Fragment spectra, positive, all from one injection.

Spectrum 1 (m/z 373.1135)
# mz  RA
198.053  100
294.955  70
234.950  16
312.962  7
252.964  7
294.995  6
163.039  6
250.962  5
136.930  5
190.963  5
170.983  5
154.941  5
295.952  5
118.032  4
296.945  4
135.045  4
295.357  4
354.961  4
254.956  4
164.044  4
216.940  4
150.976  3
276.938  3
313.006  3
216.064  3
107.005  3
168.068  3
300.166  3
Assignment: Composition C16H21O10+; not identified further. This ion alone may not settle the call. Elutes at 2.0 min.

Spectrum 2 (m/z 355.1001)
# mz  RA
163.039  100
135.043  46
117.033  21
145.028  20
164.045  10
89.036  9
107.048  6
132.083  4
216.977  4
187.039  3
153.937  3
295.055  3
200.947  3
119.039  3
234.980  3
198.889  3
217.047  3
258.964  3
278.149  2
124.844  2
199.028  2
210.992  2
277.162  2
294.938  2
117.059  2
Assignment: Ion C16H19O9+, likely [M+H]+ of C16H18O9; structure open. Elutes at 2.0 min.
Chance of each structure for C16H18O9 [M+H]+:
- O=C(C=Cc1ccc(O)c(O)c1)OC1CC(O)CC(O)(C(=O)O)C1O 0.06
- Cryptochlorogenic acid, O=C(C=Cc1ccc(O)c(O)c1)OC1C(O)CC(O)(C(=O)O)CC1O 0.05
- none of these 0.89

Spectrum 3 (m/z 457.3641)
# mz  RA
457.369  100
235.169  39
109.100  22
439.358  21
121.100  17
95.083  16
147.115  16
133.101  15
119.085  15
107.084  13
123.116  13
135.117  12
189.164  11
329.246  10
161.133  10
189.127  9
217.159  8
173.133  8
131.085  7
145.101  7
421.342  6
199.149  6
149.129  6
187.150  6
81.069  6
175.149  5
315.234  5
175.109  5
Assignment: Composition C30H49O3+; not identified further. Class: Prenol lipids. Elutes at 4.1 min.
Chance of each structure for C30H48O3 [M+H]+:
- CC12CCC3C(C)(C)C(O)CCC3(C)C1CCC1C(=CC(=O)C3C(C)(C)C(O)CCC13C)C2 0.07
- Glycyrrhetol, CC1(CO)CCC2(C)CCC3(C)C(=CC(=O)C4C5(C)CCC(O)C(C)(C)C5CCC43C)C2C1 0.06
- none of these 0.87

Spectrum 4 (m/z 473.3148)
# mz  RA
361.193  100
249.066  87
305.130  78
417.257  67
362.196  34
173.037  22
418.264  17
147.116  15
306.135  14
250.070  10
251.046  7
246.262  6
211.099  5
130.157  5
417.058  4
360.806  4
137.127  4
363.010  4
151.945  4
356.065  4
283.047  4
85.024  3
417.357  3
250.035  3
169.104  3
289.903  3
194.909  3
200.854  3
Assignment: Ion C29H46O3P+, likely [M+H]+ of C29H45O3P; structure open. Class: Benzene and substituted derivatives. Elutes at 5.2 min.
Chance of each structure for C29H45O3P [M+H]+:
- CC(C)(C)c1ccc(OP(C)(=O)Oc2ccc(C(C)(C)C)cc2C(C)(C)C)c(C(C)(C)C)c1 0.25
- bis(2,4-ditert-butylphenyl) methyl phosphite, COP(Oc1ccc(C(C)(C)C)cc1C(C)(C)C)Oc1ccc(C(C)(C)C)cc1C(C)(C)C 0.14
- Cc1cc(C(C)(C)C)c(OP(O)Oc2ccc(C(C)(C)C)cc2C(C)(C)C)c(C(C)(C)C)c1 0.11
- none of these 0.50

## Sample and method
Instrument: Maxis II HD Bruker q-TOF
Study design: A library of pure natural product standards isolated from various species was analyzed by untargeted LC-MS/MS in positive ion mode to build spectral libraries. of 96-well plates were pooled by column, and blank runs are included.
This injection: run type: standard
Dataset: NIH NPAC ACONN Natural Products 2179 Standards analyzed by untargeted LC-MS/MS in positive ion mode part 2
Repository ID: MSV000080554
